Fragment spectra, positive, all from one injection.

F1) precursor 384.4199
384.4183:100[precursor] 338.3785:64[C23H48N+ (C2H6O lost)] 272.2951:62[C17H38NO+] 254.2846:40[C17H36N+] 256.3002:20[C17H38N+] 255.2923:5 328.0817:2 340.3943:2 100.1122:1
ID: Ion formula C25H54NO+; adduct and structure open. Class: Organonitrogen compounds. Elutes at 65.4 min.

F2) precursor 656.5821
439.3785:100[C27H51O4+] 262.2531:34[C18H32N+] 183.1746:17[C12H23O+] 264.2687:14[C18H34N+] 411.3470:14[C25H47O4+] 467.4096:12[C29H55O4+] 95.0853:10[C7H11+] 109.1011:9[C8H13+] 280.2637:6[C18H34NO+] 290.2847:6[C20H36N+] 250.2532:4[C17H32N+] 123.1169:3 282.2796:3 155.1431:2 165.1641:2
ID: Ion formula C39H78NO6+; adduct and structure open. Class: Glycerolipids. Elutes at 65.1 min.

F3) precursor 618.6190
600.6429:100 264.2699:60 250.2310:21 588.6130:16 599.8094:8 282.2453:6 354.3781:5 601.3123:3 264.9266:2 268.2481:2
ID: Fragments are those of a ceramide. Mass fits Cer 18:1;O2/23:0, C41H81NO3, as [M+H-H2O]+. Elutes at 65.8 min.

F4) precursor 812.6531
339.2897:100[C21H39O3+] 184.0737:62[C5H15NO4P+] 474.3714:19[C26H53NO4P+] 340.2931:19 423.3840:13[C27H51O3+] 376.3943:8[C26H50N+] 367.3214:7[C23H43O3+] 395.3527:7[C25H47O3+] 421.3685:6[C27H49O3+] 95.0855:5[C7H11+] 207.9987:5 475.3745:4 109.1013:4 313.2745:4 97.1011:3 135.1171:3 424.3881:3 265.2532:3 121.1013:3 390.2774:2 247.2426:2 149.1329:2 125.0000:2
ID: Ion formula C47H91NO7P+; adduct and structure open. Class: Glycerophospholipids. Elutes at 65.5 min.

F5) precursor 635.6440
109.1007:100[C8H13+] 95.0853:75[C7H11+] 97.1009:75[C7H13+] 123.1169:74[C9H15+] 579.5250:70 111.1164:52[C8H15+] 369.3876:44 137.1324:41[C10H17+] 617.5890:36 383.4134:31 617.6584:29 223.1184:25 222.1399:24 208.0417:24 238.1629:24 99.8769:23 540.9335:23 616.0661:23 183.0705:21 111.9665:21
ID: Ion formula C41H83N2O2+; adduct and structure open. This ion alone may not settle the call. Elutes at 65.6 min.

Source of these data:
Species: Homo sapiens
Acquired on: LTQ Orbitrap Velos
Preparation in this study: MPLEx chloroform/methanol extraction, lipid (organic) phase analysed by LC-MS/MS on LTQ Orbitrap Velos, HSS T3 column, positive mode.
Time: 24 h
Extract: MPLEx chloroform phase (lipids)
Treatment: mock infection
Material: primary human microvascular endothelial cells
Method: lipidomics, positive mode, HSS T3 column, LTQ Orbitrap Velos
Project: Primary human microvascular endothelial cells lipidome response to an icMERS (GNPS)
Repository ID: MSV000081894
